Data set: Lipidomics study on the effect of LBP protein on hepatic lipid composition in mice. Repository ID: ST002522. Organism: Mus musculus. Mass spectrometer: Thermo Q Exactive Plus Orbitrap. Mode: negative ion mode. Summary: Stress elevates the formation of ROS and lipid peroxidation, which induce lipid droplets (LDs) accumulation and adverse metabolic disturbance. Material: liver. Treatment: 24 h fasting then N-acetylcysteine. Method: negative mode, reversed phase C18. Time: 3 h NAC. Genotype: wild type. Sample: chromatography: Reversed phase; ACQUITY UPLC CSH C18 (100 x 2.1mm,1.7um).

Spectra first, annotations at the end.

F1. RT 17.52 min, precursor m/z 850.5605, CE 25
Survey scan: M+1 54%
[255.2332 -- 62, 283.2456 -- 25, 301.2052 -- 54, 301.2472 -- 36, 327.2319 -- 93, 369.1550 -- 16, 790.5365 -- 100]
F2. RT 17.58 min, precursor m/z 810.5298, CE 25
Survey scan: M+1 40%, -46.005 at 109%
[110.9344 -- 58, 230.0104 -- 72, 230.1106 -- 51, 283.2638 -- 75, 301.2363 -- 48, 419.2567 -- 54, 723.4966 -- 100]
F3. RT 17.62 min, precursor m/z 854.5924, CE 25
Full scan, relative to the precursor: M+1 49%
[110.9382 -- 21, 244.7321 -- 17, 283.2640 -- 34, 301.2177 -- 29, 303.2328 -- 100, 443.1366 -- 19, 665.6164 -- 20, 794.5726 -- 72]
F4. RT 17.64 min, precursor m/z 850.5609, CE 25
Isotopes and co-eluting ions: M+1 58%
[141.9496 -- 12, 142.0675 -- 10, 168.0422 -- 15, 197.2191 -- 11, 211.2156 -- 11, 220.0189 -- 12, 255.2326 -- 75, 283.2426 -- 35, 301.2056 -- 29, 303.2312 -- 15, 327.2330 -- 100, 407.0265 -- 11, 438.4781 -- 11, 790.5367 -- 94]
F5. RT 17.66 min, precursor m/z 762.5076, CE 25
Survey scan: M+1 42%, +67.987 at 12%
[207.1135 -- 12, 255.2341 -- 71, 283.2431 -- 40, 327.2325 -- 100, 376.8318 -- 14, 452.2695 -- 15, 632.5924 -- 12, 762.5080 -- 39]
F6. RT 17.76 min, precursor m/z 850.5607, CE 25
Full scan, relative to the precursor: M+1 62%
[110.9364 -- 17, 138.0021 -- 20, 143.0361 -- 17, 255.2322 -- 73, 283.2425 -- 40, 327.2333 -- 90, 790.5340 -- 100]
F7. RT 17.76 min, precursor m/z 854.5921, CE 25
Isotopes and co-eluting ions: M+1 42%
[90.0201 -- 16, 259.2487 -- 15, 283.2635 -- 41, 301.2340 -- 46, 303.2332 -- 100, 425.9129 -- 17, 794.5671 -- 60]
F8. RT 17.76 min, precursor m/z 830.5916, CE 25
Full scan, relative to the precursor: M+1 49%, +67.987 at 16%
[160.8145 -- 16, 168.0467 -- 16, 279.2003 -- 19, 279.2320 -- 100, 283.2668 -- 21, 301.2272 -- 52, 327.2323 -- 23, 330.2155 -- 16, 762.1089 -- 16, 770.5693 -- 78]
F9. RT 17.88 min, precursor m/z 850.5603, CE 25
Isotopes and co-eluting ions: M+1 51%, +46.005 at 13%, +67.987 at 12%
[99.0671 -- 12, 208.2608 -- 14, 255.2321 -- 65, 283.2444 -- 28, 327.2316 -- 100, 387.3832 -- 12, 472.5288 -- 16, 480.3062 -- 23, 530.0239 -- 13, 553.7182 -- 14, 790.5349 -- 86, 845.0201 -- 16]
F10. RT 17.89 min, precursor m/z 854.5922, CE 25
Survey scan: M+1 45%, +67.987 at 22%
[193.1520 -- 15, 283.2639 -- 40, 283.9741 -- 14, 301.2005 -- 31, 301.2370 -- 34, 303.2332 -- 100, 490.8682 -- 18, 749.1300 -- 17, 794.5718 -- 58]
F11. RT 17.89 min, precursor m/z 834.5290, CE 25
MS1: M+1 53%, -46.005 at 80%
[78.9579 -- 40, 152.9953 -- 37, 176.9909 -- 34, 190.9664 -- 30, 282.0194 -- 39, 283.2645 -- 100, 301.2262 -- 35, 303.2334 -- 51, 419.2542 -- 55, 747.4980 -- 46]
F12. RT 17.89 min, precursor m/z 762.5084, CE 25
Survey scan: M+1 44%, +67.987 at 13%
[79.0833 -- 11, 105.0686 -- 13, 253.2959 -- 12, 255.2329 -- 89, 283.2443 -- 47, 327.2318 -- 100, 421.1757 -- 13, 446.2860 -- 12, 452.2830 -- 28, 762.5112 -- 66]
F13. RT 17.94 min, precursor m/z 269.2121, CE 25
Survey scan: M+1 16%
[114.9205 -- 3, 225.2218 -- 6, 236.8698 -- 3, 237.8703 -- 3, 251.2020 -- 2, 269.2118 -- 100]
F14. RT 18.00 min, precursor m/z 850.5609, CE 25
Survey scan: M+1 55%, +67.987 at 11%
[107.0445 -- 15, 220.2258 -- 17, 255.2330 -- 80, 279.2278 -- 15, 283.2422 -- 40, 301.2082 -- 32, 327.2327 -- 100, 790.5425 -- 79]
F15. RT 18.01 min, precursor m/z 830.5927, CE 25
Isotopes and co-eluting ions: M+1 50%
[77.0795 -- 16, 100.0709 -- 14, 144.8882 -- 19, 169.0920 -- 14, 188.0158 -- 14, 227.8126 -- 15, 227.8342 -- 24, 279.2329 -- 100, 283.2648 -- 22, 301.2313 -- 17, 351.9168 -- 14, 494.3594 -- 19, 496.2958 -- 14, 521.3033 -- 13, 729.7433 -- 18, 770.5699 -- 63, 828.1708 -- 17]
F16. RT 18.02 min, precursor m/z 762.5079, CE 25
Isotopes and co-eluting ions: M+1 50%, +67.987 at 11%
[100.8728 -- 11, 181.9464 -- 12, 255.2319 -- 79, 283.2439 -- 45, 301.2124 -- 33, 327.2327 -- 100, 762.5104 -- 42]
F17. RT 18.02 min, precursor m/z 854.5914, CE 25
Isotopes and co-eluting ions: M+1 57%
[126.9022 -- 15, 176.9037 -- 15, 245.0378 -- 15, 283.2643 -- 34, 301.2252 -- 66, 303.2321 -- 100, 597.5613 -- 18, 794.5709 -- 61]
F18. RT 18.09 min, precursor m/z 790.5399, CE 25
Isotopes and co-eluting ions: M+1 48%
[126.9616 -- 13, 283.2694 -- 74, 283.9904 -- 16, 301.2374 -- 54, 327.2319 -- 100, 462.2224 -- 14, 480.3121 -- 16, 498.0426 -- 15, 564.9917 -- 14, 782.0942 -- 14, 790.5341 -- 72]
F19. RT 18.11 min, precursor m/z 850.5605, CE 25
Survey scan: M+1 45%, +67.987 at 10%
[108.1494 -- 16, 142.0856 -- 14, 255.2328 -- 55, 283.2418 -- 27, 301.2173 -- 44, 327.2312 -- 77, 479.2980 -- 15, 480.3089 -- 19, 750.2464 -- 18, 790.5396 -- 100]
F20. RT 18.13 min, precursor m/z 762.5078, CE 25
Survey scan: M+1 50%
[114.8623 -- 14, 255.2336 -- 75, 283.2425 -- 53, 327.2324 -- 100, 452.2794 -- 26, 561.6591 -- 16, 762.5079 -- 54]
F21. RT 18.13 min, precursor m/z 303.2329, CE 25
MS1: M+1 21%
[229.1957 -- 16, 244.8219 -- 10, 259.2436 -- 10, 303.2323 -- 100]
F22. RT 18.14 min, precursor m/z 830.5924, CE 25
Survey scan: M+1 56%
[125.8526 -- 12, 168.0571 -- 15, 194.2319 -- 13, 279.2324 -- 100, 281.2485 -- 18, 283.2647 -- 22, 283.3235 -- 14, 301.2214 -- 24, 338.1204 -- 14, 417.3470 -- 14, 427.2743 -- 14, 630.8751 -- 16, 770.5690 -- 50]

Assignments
F1 (850.5605): Fragments are those of a phosphatidylcholine. Mass fits PC 16:0_22:6, C46H80NO8P, as [M+HCOO]-.
Peak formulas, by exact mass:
  m/z 255.2332 C16H31O2-
  m/z 301.2052 C19H27NO2-•
  m/z 327.2319 C22H31O2-
  m/z 790.5365 C45H77NO8P-
F2 (810.5298): Composition C44H77NO10P-; not identified further.
Peak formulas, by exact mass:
  m/z 283.2638 C18H35O2-
  m/z 419.2567 C21H40O6P-
  m/z 723.4966 C41H72O8P-
F3 (854.5924): phosphatidylcholine; PC 18:0_20:4; C46H84NO8P; [M+HCOO]-.
Peak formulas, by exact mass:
  m/z 283.2640 C18H35O2-
  m/z 301.2177 C20H29O2-
  m/z 303.2328 C20H31O2-
F4 (850.5609): Level 3: PC 16:0_22:6 | C46H80NO8P | [M+HCOO]-.
Peak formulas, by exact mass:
  m/z 168.0422 C4H11NO4P-
  m/z 255.2326 C16H31O2-
  m/z 283.2426 C21H31-
  m/z 327.2330 C22H31O2-
  m/z 790.5367 C45H77NO8P-
F5 (762.5076): C43H73NO8P-; most likely C43H74NO8P as [M-H]-. No structure assigned. Likely class: Glycerophospholipids.
Peak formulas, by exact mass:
  m/z 283.2431 C21H31-
  m/z 327.2325 C22H31O2-
  m/z 452.2695 C25H41O5P-•
  m/z 762.5080 C43H73NO8P- precursor
F6 (850.5607): Level 3: PC 16:0_22:6 | C46H80NO8P | [M+HCOO]-.
Peak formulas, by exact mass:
  m/z 255.2322 C16H31O2-
  m/z 283.2425 C21H31-
  m/z 327.2333 C22H31O2-
F7 (854.5921): [M+HCOO]- of PC 18:0_20:4, C46H84NO8P (rule-based lipid annotation).
Peak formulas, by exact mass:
  m/z 90.0201 C2H4NO3-
  m/z 283.2635 C18H35O2-
  m/z 303.2332 C20H31O2-
F8 (830.5916): C45H85NO10P-; most likely C44H84NO8P as [M+HCOO]-. No structure assigned. Likely class: Glycerophospholipids.
Peak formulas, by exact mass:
  m/z 279.2320 C18H31O2-
  m/z 327.2323 C22H31O2-
  m/z 770.5693 C43H81NO8P-
F9 (850.5603): PC 16:0_22:6, C46H80NO8P, [M+HCOO]-; phosphatidylcholine by its class-specific fragments.
Peak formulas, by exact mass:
  m/z 255.2321 C16H31O2-
  m/z 387.3832 C24H51O3-
F10 (854.5922): Lipid: PC 18:0_20:4 (C46H84NO8P, [M+HCOO]-).
Peak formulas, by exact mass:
  m/z 283.2639 C18H35O2-
  m/z 303.2332 C20H31O2-
  m/z 794.5718 C45H81NO8P-
F11 (834.5290): Composition C46H77NO10P-; not identified further. Likely class: Glycerophospholipids.
Peak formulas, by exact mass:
  m/z 152.9953 C3H6O5P-
  m/z 176.9909 C4H3NO7-•
  m/z 283.2645 C18H35O2-
  m/z 303.2334 C20H31O2-
  m/z 747.4980 C43H72O8P-
F12 (762.5084): C43H73NO8P-; most likely C43H74NO8P as [M-H]-. No structure assigned.
Peak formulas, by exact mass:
  m/z 255.2329 C16H31O2-
  m/z 327.2318 C22H31O2-
  m/z 762.5112 C43H73NO8P- precursor
F13 (269.2121): Composition C16H29O3-; not identified further.
Peak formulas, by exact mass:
  m/z 225.2218 C15H29O-
  m/z 251.2020 C16H27O2-
  m/z 269.2118 C16H29O3- precursor
F14 (850.5609): Head-group and chain ions give phosphatidylcholine: PC 16:0_22:6, C46H80NO8P, [M+HCOO]-.
Peak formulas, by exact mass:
  m/z 255.2330 C16H31O2-
  m/z 283.2422 C21H31-
  m/z 327.2327 C22H31O2-
F15 (830.5927): Fragments are those of a phosphatidylcholine. Mass fits PC 18:0_18:2, C44H84NO8P, as [M+HCOO]-.
Peak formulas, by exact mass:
  m/z 279.2329 C18H31O2-
  m/z 283.2648 C18H35O2-
  m/z 494.3594 C29H50O6-•
  m/z 496.2958 C27H45O6P-•
  m/z 770.5699 C43H81NO8P-
F16 (762.5079): C43H73NO8P-; most likely C43H74NO8P as [M-H]-. No structure assigned. Likely class: Glycerophospholipids.
Peak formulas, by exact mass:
  m/z 255.2319 C16H31O2-
  m/z 327.2327 C22H31O2-
  m/z 762.5104 C43H73NO8P- precursor
F17 (854.5914): Head-group and chain ions give phosphatidylcholine: PC 18:0_20:4, C46H84NO8P, [M+HCOO]-.
Peak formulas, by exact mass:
  m/z 245.0378 C13H10O3P-
  m/z 283.2643 C18H35O2-
  m/z 303.2321 C20H31O2-
  m/z 597.5613 C41H73O2-
  m/z 794.5709 C45H81NO8P-
F18 (790.5399): C45H77NO8P-; most likely C45H78NO8P as [M-H]-. No structure assigned. Likely class: Glycerophospholipids.
Peak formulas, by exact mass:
  m/z 301.2374 C17H33O4-
  m/z 327.2319 C22H31O2-
  m/z 480.3121 C30H42NO4-
  m/z 790.5341 C45H77NO8P- precursor
F19 (850.5605): [M+HCOO]- of PC 16:0_22:6, C46H80NO8P (rule-based lipid annotation).
Peak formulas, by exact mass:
  m/z 255.2328 C16H31O2-
  m/z 301.2173 C20H29O2-
  m/z 327.2312 C15H36O5P-
  m/z 480.3089 C23H47NO7P-
  m/z 790.5396 C45H77NO8P-
F20 (762.5078): C43H73NO8P-; most likely C43H74NO8P as [M-H]-. No structure assigned. Likely class: Glycerophospholipids.
Peak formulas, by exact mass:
  m/z 255.2336 C16H31O2-
  m/z 283.2425 C21H31-
  m/z 327.2324 C22H31O2-
  m/z 452.2794 C28H38NO4-
  m/z 762.5079 C43H73NO8P- precursor
F21 (303.2329): Composition C20H31O2-; not identified further. Possibly formed in the source.
Peak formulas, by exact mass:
  m/z 229.1957 C17H25-
  m/z 259.2436 C19H31-
  m/z 303.2323 C20H31O2- precursor
F22 (830.5924): Lipid: PC 36:2 (C44H84NO8P, [M+HCOO]-).
Peak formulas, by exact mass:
  m/z 168.0571 C12H8O-•
  m/z 279.2324 C18H31O2-
  m/z 281.2485 C18H33O2-
  m/z 283.2647 C18H35O2-
  m/z 770.5690 C43H81NO8P-
